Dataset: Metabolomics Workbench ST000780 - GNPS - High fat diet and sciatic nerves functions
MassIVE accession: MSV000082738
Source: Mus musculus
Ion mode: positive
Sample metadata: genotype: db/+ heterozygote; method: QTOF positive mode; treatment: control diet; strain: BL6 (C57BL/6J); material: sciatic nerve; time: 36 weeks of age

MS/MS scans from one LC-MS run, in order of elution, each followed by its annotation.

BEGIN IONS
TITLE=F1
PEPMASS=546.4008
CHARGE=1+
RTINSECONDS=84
71.087 11
89.061 30
121.065 22 C8H9O+
133.086 53
147.081 10
165.090 28 C10H13O2+
177.111 35
184.072 11
209.116 19
221.137 11
247.205 56 C17H27O+
291.229 98
315.179 16
335.258 32
359.201 10
403.230 107
529.372 461 C29H53O8+ (NH3 lost)
546.398 999 C29H56NO8+ precursor
END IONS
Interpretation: Ion C29H56NO8+, likely [M+NH4]+ of C29H52O8; structure open. (p = 0.99).
Chance of each structure for C29H52O8 [M+NH4]+: CCCCCCC(C)(C)c1ccc(OCCOCCOCCOCCOCCOCCOCCO)cc1, p=31%; CCCCCCCCCc1ccc(OCCOCCOCCOCCOCCOCCOCCO)cc1, p=15%; CCC(C)CCC(CC)c1ccc(OCCOCCOCCOCCOCCOCCOCCO)cc1, p=5%; CC(C)CCCCCCc1ccc(OCCOCCOCCOCCOCCOCCOCCO)cc1, p=4%; something else, p=45%

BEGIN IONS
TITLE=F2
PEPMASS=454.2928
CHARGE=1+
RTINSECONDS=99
57.072 14
85.106 20
95.086 15
100.112 14
149.024 14
155.008 19
198.048 14
239.240 16
257.243 20
282.277 34
293.172 46
313.272 999 C19H37O3+
353.195 24
393.241 27
436.280 104 C21H43NO6P+ (H2O lost)
437.343 23
454.293 527 C21H45NO7P+ precursor
END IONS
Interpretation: Lipid: LPE 16:0 (C21H44NO7P, [M+H]+).

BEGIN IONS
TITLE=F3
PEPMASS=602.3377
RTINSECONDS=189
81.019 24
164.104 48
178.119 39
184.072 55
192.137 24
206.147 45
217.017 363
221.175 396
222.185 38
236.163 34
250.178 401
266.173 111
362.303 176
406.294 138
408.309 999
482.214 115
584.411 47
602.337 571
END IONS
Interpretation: No confident match or formula.

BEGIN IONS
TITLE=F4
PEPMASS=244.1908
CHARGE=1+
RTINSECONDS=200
55.057 224
69.072 170
81.071 134 C6H9+
83.088 208
95.088 87
97.102 87 C7H13+
101.008 95
107.087 87 C8H11+
121.102 139 C9H13+
141.093 100
143.055 107
163.149 477 C12H19+ (CH7NO3 lost)
181.158 450 C12H21O+ (CH5NO2 lost)
198.184 125
209.153 108 C13H21O2+ (H2O + NH3 lost)
226.183 197
227.165 758 C13H23O3+ (NH3 lost)
244.192 999 C13H26NO3+ precursor
END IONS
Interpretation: The ion is C13H26NO3+. (p = 1.00)

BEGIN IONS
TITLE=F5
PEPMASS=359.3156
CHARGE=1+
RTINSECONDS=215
57.073 53
67.057 22
71.088 54
81.071 36 C6H9+
83.086 17 C6H11+
85.102 41 C6H13+
95.086 49 C7H11+
97.102 23 C7H13+
109.102 25 C8H13+
111.117 20 C8H15+
123.117 22 C9H15+
137.132 17 C10H17+
249.262 31
267.269 217 C18H35O+ (C3H8O3 lost)
285.280 46 C18H37O2+ (C3H6O2 lost)
341.306 999 C21H41O3+ (H2O lost)
342.101 42
359.317 170 C21H43O4+ precursor
END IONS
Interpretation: Level 3: C21H42O4 | [M+H]+ | MG 18:0 or isomer.

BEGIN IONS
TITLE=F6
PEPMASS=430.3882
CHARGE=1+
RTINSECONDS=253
57.072 5
81.072 5
98.098 12 C6H12N+
156.137 53 C9H18NO+
174.148 145 C9H20NO2+
297.279 142 C19H37O2+
311.295 10 C20H39O2+
395.333 5
412.360 6
412.391 6
413.326 5
430.389 999 C25H52NO4+ precursor
END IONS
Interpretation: Ion C25H52NO4+, likely [M+H]+ of C25H51NO4; structure open. (p = 0.97).
Chance of each structure for C25H51NO4 [M+H]+: CCCCCCCCCCCCCCCC(=O)OC(C)CN(CC(C)O)CC(C)O (in silico), p=17%; something else, p=83%

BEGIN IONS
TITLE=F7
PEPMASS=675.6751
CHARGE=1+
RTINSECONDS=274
97.102 11
121.101 10
135.117 18
149.132 18
163.148 13
184.169 11
198.185 11
212.200 12
226.216 13
240.232 15
254.247 16
268.262 16
282.278 17
303.304 115 C22H39+
321.315 226 C22H41O+
337.264 23
338.340 999 C22H44NO+
675.671 154 C44H87N2O2+ precursor
END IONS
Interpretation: The ion is C44H87N2O2+. Class: Fatty Acyls. (p = 0.98)

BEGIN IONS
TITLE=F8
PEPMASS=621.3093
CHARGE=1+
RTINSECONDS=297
215.143 15 C15H19O+
223.052 50 C11H12O3P+
241.062 7
241.195 6
243.174 6
271.205 33 C19H27O+
279.115 49 C15H20O3P+
297.124 8
321.028 7
335.177 55
377.094 8
397.061 16 C17H19O7P2+
433.154 22 C19H31O7P2+
453.121 79 C21H27O7P2+
509.184 286 C25H35O7P2+
565.247 192 C29H43O7P2+ (C4H8 lost)
619.330 6
621.309 999 C33H51O7P2+ precursor
END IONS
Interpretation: Ion C33H51O7P2+, likely [M+H]+ of C33H50O7P2; structure open. Class: Benzene and substituted derivatives. (p = 0.94).
Chance of each structure for C33H50O7P2 [M+H]+: CC(C)(C)c1ccc(OP2OCC3(CO2)COP(=O)(Oc2ccc(C(C)(C)C)cc2C(C)(C)C)OC3)c(C(C)(C)C)c1, p=30%; CC(C)(C)c1ccc(OP2(=O)OCC3(CO2)COP(=O)(c2ccc(C(C)(C)C)cc2C(C)(C)C)OC3)c(C(C)(C)C)c1 (in silico), p=4%; something else, p=66%

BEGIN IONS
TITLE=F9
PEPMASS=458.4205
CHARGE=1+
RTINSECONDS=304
98.097 11 C6H12N+
116.107 6
156.138 40 C9H18NO+
174.148 148 C9H20NO2+
325.309 158 C21H41O2+
440.409 16 C27H54NO3+ (H2O lost)
458.419 999 C27H56NO4+ precursor
END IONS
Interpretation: Ion C27H56NO4+, likely [M+H]+ of C27H55NO4; structure open. (p = 0.94).
Chance of each structure for C27H55NO4 [M+H]+: CCCCCCCCCCCCCCCCCC(=O)OC(C)CN(CC(C)O)CC(C)O (in silico), p=10%; something else, p=90%

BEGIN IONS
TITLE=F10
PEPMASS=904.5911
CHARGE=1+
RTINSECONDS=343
371.294 11
625.508 21
627.531 999
805.553 27
887.561 150 C47H84O13P+ (NH3 lost)
904.583 173 C47H87NO13P+ precursor
END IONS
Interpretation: Fragments are those of a phosphatidylinositol. Mass fits PI 38:4, C47H83O13P, as [M+NH4]+.

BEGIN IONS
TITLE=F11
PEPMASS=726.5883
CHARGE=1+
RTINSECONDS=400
236.236 7
252.268 18 C17H34N+
264.268 167 C18H34N+
282.282 15 C18H36NO+
300.292 12 C18H38NO2+
336.263 6
339.288 5
534.523 36 C35H68NO2+
546.522 252 C36H68NO2+
548.536 44 C40H68+•
564.534 85 C36H70NO3+
585.517 23
708.574 6
724.262 6
726.585 999 C42H80NO8+ precursor
END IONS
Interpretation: Level 3: HexCer 18:1;O2/18:1 | C42H79NO8 | [M+H]+.

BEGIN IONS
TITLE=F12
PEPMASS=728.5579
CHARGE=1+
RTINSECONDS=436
121.102 18
135.117 22
247.244 20
265.253 37
287.273 15
292.300 65 C20H38N+
305.285 55 C21H37O+
308.295 28
339.290 999 C21H39O3+
390.277 829 C20H41NO4P+
446.303 17
462.299 133 C23H45NO6P+
464.313 42 C23H47NO6P+
569.527 18
587.539 553 C39H71O3+
710.548 74 C41H77NO6P+ (H2O lost)
726.223 31
728.555 642 C41H79NO7P+ precursor
END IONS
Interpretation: Ion C41H79NO7P+, likely [M+H]+ of C41H78NO7P; structure open. (p = 0.98)

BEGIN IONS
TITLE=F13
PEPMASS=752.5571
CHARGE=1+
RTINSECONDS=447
119.085 8
133.102 8
171.117 6
203.179 25 C15H23+
269.227 20
287.238 7
294.316 27 C20H40N+
307.299 30 C21H39O+
330.279 9
361.274 535 C23H37O3+
389.305 6
392.293 347
466.327 16
484.281 65 C25H43NO6P+
611.540 202 C41H71O3+
734.550 24 C43H77NO6P+ (H2O lost)
750.153 13
752.556 999 C43H79NO7P+ precursor
END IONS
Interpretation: [M+H]+ of PE O-38:5, C43H78NO7P. (p = 0.99)

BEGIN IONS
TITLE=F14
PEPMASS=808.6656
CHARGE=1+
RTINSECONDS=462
184.074 14
262.254 125 C18H32N+
264.269 126 C18H34N+
280.264 14
282.279 13
390.277 16
391.281 20
417.339 27
418.340 55
419.343 40
509.385 14
598.593 19
610.591 148
612.607 19
628.601 466
646.611 72 C42H80NO3+
667.592 38
790.654 999 C48H88NO7+ (H2O lost)
END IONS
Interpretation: Ion C48H90NO8+, likely [M+H]+ of C48H89NO8; structure open. (p = 0.99)

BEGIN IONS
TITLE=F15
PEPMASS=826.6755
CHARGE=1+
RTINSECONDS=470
184.074 23
252.270 35
264.270 181 C18H34N+
282.281 29
382.368 15
616.602 116 C41H78NO2+
628.601 509
630.617 77 C42H80NO2+
646.612 631 C42H80NO3+
664.622 74 C42H82NO4+
806.066 14
808.662 999 C48H90NO8+ (H2O lost)
826.673 320 C48H92NO9+ precursor
END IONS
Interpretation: Ion C48H92NO9+, likely [M+H]+ of C48H91NO9; structure open. (p = 0.99)

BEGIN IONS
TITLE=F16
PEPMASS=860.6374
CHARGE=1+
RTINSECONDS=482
184.074 58
352.286 13
411.383 12
661.605 10
675.626 999
802.634 175 C45H89NO8P+ (C2H2O2 lost)
825.693 17
843.700 14
END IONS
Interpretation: Level 3: PS 41:1 | C47H90NO10P | [M+H]+.

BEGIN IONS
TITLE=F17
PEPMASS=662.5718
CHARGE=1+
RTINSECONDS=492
119.087 13
131.086 12
133.101 16
171.117 17
175.148 13
185.134 16
189.164 21
203.180 86 C15H23+
259.242 18
267.269 15
269.227 123 C20H29+
285.279 15
287.238 216 C20H31O+
341.305 999 C21H41O3+
361.274 249 C23H37O3+
627.533 273 C41H71O4+ (H2O + NH3 lost)
645.543 305 C41H73O5+ (NH3 lost)
662.567 272 C41H76NO5+ precursor
END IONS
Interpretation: DG 18:0_20:4, C41H72O5, [M+NH4]+; diacylglycerol by its class-specific fragments.

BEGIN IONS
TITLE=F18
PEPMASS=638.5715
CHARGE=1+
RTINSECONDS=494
245.227 15
263.237 42 C18H31O+
337.275 435 C21H37O3+
339.290 149 C21H39O3+
341.306 527 C21H41O3+
603.534 999 C39H71O4+ (H2O + NH3 lost)
620.596 16
621.543 67 C39H73O5+ (NH3 lost)
638.571 305 C39H76NO5+ precursor
END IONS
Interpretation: DG 36:2, C39H72O5, [M+NH4]+; diacylglycerol by its class-specific fragments.

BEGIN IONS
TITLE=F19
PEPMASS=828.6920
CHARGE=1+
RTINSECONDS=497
252.268 86 C17H34N+
264.267 208 C18H34N+
282.279 73 C18H36NO+
366.372 34
384.383 97 C24H50NO2+
618.613 257 C45H78+•
630.611 633 C46H78+•
632.630 227 C46H80+•
648.622 999 C46H80O+•
666.635 165 C46H82O2+•
808.080 47
810.672 922
811.874 51
812.298 51
812.542 97
812.763 57
812.975 59
828.684 232
END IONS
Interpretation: Ion C48H94NO9+, likely [M+H]+ of C48H93NO9; structure open. (p = 0.99)

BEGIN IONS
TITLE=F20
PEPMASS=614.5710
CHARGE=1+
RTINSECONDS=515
239.237 19
267.269 14
313.275 212 C19H37O3+
341.306 234 C21H41O3+
577.677 23
579.531 999
597.543 42 C37H73O5+ (NH3 lost)
614.569 75 C37H76NO5+ precursor
END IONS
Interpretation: Fragments are those of a diacylglycerol. Mass fits DG 16:0_18:0, C37H72O5, as [M+NH4]+. The spectrum gives chain length, not branching or attachment site.

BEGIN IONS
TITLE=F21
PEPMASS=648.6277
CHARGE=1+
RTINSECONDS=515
189.163 11
203.180 38
252.268 37
259.244 11
262.253 18
264.269 455 C18H34N+
269.227 58 C20H29+
282.280 71 C18H36NO+
287.238 122 C20H31O+
305.248 11
361.274 127
363.289 20
600.606 27
612.607 127 C42H78NO+ (2 H2O lost)
613.555 148
630.617 999 C42H80NO2+ (H2O lost)
631.565 365
648.623 304 C42H82NO3+ precursor
END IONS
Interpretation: Lipid: Cer 18:1;O2/24:1 (C42H81NO3, [M+H]+).

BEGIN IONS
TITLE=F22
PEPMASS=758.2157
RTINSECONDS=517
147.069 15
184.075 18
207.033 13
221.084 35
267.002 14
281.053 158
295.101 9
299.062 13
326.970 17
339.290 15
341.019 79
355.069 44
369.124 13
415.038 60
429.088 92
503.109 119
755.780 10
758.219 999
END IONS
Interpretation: Unassigned.

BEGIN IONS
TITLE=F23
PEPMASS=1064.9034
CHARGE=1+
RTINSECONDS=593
264.269 39
590.585 14
602.585 122 C40H76NO2+
604.598 20
620.596 99 C40H78NO3+
630.615 26
648.627 18
870.695 28
1030.894 17
1046.891 999 C64H120NO9+ (H2O lost)
1064.900 362 C64H122NO10+ precursor
END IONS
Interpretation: Ion C64H122NO10+, likely [M+H]+ of C64H121NO10; structure open. Class: Sphingolipids. (p = 0.98).
Chance of each structure for C64H121NO10 [M+H]+: CCCCCCC=CCCCCCCCCCC(=O)OC1C(OCC(NC(=O)C(O)CCCCCCCCCCCCCCCCCCCC)C(O)C=CCCCCCCCCCCCCC)OC(CO)C(O)C1O, p=29%; something else, p=71%

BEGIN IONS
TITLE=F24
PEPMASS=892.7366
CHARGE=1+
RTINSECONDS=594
293.226 12
311.244 32
547.470 341 C35H63O4+
549.489 16 C35H65O4+
571.469 25
575.500 19 C37H67O4+
577.515 68
591.497 10
593.513 31 C37H69O5+
595.471 23 C39H63O4+
601.518 23 C39H69O4+
619.527 59 C39H71O5+
621.485 119 C41H65O4+
623.496 11
625.520 12
647.502 27 C43H67O4+
875.714 84 C57H95O6+ (NH3 lost)
892.738 999 C57H98NO6+ precursor
END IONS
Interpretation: Lipid: TG 54:8 (C57H94O6, [M+NH4]+).

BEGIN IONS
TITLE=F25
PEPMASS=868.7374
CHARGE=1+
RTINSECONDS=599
287.238 18 C20H31O+
311.258 21 C19H35O3+
521.456 82 C33H61O4+
523.469 37
547.471 219 C35H63O4+
549.486 97 C35H65O4+
569.455 87 C37H61O4+
571.471 91 C37H63O4+
573.485 39
575.503 17 C37H67O4+
595.471 44 C39H63O4+
597.485 103 C39H65O4+
599.500 48
601.517 218 C39H69O4+
603.533 37 C39H71O4+
623.503 47 C41H67O4+
851.709 124 C55H95O6+ (NH3 lost)
868.735 999 C55H98NO6+ precursor
END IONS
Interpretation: triacylglycerol; TG 52:6; C55H94O6; [M+NH4]+.

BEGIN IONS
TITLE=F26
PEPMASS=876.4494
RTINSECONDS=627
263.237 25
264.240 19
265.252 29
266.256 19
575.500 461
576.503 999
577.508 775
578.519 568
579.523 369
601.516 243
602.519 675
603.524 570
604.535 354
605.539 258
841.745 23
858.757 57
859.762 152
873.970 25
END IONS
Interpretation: No confident match or formula.

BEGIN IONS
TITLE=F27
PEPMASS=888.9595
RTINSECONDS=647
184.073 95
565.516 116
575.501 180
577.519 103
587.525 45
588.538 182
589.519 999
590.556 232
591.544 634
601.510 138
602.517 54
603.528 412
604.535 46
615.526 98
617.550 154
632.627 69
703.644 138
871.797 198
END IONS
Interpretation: Unknown.

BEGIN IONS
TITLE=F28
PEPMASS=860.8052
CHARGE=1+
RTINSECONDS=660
184.074 20
240.269 23
265.254 12
547.468 22
561.517 18
563.533 14
575.501 246 C37H67O4+
577.516 178
603.532 999 C39H71O4+
675.626 93 C44H83O4+
860.802 558 C55H106NO5+ precursor
END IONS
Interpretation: Ion C55H106NO5+, likely [M+NH4]+ of C55H102O5; structure open. (p = 0.96)

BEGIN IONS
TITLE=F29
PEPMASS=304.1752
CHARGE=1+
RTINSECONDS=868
69.035 58
98.975 10
104.993 10
111.119 15
113.060 999 C6H9O2+
183.953 22
199.169 17
244.012 12
262.982 38
287.150 139 C14H23O6+ (NH3 lost)
304.175 177 C14H26NO6+ precursor
END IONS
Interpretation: Ion C14H26NO6+, likely [M+NH4]+ of C14H22O6; structure open. (p = 0.97).
Chance of each structure for C14H22O6 [M+NH4]+: C=C(C)C(=O)OCCOCCOCCOC(=O)C(=C)C, p=55%; something else, p=45%
